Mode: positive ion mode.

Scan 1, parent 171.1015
97.102 100 C7H13+ (loss of C2H2O3)
100.113 99
142.147 48
83.086 48 C6H11+ (loss of C3H4O3)
125.096 32 C8H13O+ (loss of CH2O2)
107.086 23 C8H11+ (loss of CH2O2 + H2O)
79.055 18 C6H7+ (loss of C3H8O3)
81.070 16 C6H9+ (loss of C3H6O3)
113.108 13
88.953 9
-> Ion formula C9H15O3+; adduct and structure open. RT 205 s.
Ranked candidates: Azelaic acid, O=C(O)CCCCCCCC(=O)O as [M+H-H2O]+ 21%; oxecane-2,10-dione, O=C1CCCCCCCC(=O)O1 as [M+H]+ 6%; something else 73%

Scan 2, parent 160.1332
101.060 100 C5H9O2+ (loss of C3H9N)
160.133 86 C8H18NO2+ precursor
83.050 21 C5H7O+ (loss of C3H11NO)
113.964 18
102.092 16 C5H12NO+ (loss of C3H6O)
131.974 4
-> Tentative composition C8H18NO2+. RT 30 s.

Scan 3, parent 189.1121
97.102 100 C7H13+ (loss of C2H4O4)
125.096 97 C8H13O+ (loss of CH2O2 + H2O)
189.112 37 C9H17O4+ precursor
83.086 27 C6H11+
107.086 24 C8H11+ (loss of CH6O4)
171.102 14 C9H15O3+ (loss of H2O)
135.081 9 C9H11O+ (loss of 3 H2O)
81.071 8 C6H9+
153.091 7 C9H13O2+ (loss of 2 H2O)
79.055 7 C6H7+
-> Putatively Azelaic acid (C9H16O4, [M+H]+): O=C(O)CCCCCCCC(=O)O. Compound class: Fatty Acyls. RT 195 s.

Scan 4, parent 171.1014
97.102 100 C7H13+ (loss of C2H2O3)
100.113 72
83.086 49 C6H11+ (loss of C3H4O3)
142.147 34
125.096 30 C8H13O+ (loss of CH2O2)
107.086 25 C8H11+ (loss of CH2O2 + H2O)
79.055 19 C6H7+ (loss of C3H8O3)
81.070 17 C6H9+ (loss of C3H6O3)
89.072 11
88.953 10
-> Ion formula C9H15O3+; adduct and structure open. RT 190 s.
Ranked candidates: Azelaic acid, O=C(O)CCCCCCCC(=O)O as [M+H-H2O]+ 21%; oxecane-2,10-dione, O=C1CCCCCCCC(=O)O1 as [M+H]+ 6%; something else 73%

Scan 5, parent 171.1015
97.102 100 C7H13+ (loss of C2H2O3)
100.113 93
83.086 46 C6H11+ (loss of C3H4O3)
142.147 44
125.096 34 C8H13O+ (loss of CH2O2)
107.086 23 C8H11+ (loss of CH2O2 + H2O)
79.055 20 C6H7+ (loss of C3H8O3)
81.070 15 C6H9+ (loss of C3H6O3)
113.108 13
88.953 10
-> Ion formula C9H15O3+; adduct and structure open. RT 201 s.
Ranked candidates: Azelaic acid, O=C(O)CCCCCCCC(=O)O as [M+H-H2O]+ 21%; oxecane-2,10-dione, O=C1CCCCCCCC(=O)O1 as [M+H]+ 6%; something else 73%

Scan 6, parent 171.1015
97.102 100 C7H13+ (loss of C2H2O3)
100.113 71
83.086 49 C6H11+ (loss of C3H4O3)
142.147 39
125.096 30 C8H13O+ (loss of CH2O2)
107.086 24 C8H11+ (loss of CH2O2 + H2O)
79.055 21 C6H7+ (loss of C3H8O3)
81.071 17 C6H9+ (loss of C3H6O3)
113.108 10
130.008 7
-> Ion formula C9H15O3+; adduct and structure open. RT 211 s.
Ranked candidates: Azelaic acid, O=C(O)CCCCCCCC(=O)O as [M+H-H2O]+ 21%; oxecane-2,10-dione, O=C1CCCCCCCC(=O)O1 as [M+H]+ 6%; something else 73%

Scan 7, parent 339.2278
339.228 100 C18H31N2O4+ precursor
321.218 21 C18H29N2O3+ (loss of H2O)
293.223 11 C17H29N2O2+ (loss of CH2O2)
237.160 7 C13H21N2O2+
303.207 6 C18H27N2O2+ (loss of 2 H2O)
275.212 3 C17H27N2O+ (loss of CH2O2 + H2O)
191.155 1 C12H19N2+
165.138 1 C10H17N2+
321.252 1
219.148 1
-> Ion C18H31N2O4+, likely [M+H]+ of C18H30N2O4; structure open. RT 215 s.

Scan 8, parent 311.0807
311.081 100 C12H15N4O4S+ precursor
156.077 52 C6H10N3O2+
156.011 50 C6H6NO2S+
293.222 24
108.045 21 C6H6NO+
245.103 15 C12H13N4O2+ (loss of H2O2S)
92.050 10 C6H6N+
218.023 8 C6H8N3O4S+ (loss of C6H7N)
275.214 5
229.052 4
-> Sulfadimethoxine, C12H14N4O4S, [M+H]+, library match (level 2). SMILES COc1cc(NS(=O)(=O)c2ccc(N)cc2)nc(OC)n1. RT 213 s.

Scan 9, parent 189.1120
125.096 100 C8H13O+ (loss of CH2O2 + H2O)
97.102 99 C7H13+ (loss of C2H4O4)
189.112 36 C9H17O4+ precursor
83.086 27 C6H11+
107.086 25 C8H11+ (loss of CH6O4)
171.102 14 C9H15O3+ (loss of H2O)
135.081 9 C9H11O+ (loss of 3 H2O)
79.055 8 C6H7+
81.071 8 C6H9+
153.091 6 C9H13O2+ (loss of 2 H2O)
-> Azelaic acid, C9H16O4, [M+H]+, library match (level 2). SMILES O=C(O)CCCCCCCC(=O)O Lipid shorthand: FA 9:1;O2. RT 185 s.

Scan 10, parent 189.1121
97.102 100 C7H13+ (loss of C2H4O4)
125.096 95 C8H13O+ (loss of CH2O2 + H2O)
189.112 37 C9H17O4+ precursor
83.086 26 C6H11+
107.086 21 C8H11+ (loss of CH6O4)
171.102 15 C9H15O3+ (loss of H2O)
135.081 8 C9H11O+ (loss of 3 H2O)
79.055 8 C6H7+
81.071 7 C6H9+
153.091 7 C9H13O2+ (loss of 2 H2O)
-> C9H16O4, seen as [M+H]+. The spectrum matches Azelaic acid, O=C(O)CCCCCCCC(=O)O (MSI level 2). Lipid shorthand: FA 9:1;O2. RT 200 s.

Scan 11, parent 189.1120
97.102 100 C7H13+ (loss of C2H4O4)
125.096 98 C8H13O+ (loss of CH2O2 + H2O)
189.112 38 C9H17O4+ precursor
83.086 27 C6H11+
107.086 22 C8H11+ (loss of CH6O4)
171.102 15 C9H15O3+ (loss of H2O)
81.070 9 C6H9+
79.055 9 C6H7+
135.081 8 C9H11O+ (loss of 3 H2O)
153.091 6 C9H13O2+ (loss of 2 H2O)
-> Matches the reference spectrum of Azelaic acid. Formula C9H16O4, ion [M+H]+, structure O=C(O)CCCCCCCC(=O)O. Shorthand FA 9:1;O2. (Fatty Acyls). RT 190 s.

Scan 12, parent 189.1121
97.102 100 C7H13+ (loss of C2H4O4)
125.096 97 C8H13O+ (loss of CH2O2 + H2O)
189.112 35 C9H17O4+ precursor
83.086 27 C6H11+
107.086 23 C8H11+ (loss of CH6O4)
171.102 15 C9H15O3+ (loss of H2O)
135.081 8 C9H11O+ (loss of 3 H2O)
81.071 8 C6H9+
79.055 7 C6H7+
153.091 7 C9H13O2+ (loss of 2 H2O)
-> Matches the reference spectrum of Azelaic acid. Formula C9H16O4, ion [M+H]+, structure O=C(O)CCCCCCCC(=O)O. Lipid shorthand: FA 9:1;O2. RT 205 s.

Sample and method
Organism or sample type: Mus musculus
Instrument: Q Exactive
Health: healthy
Time: day 75
Material: feces
Treatment: iron-supplemented diet (0.6% Fe)
Method: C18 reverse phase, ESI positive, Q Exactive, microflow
Diet phase: returned to normal diet
Extract: methanol-water (4:1)
Study: 09182020 Mouse diet study microflow
MassIVE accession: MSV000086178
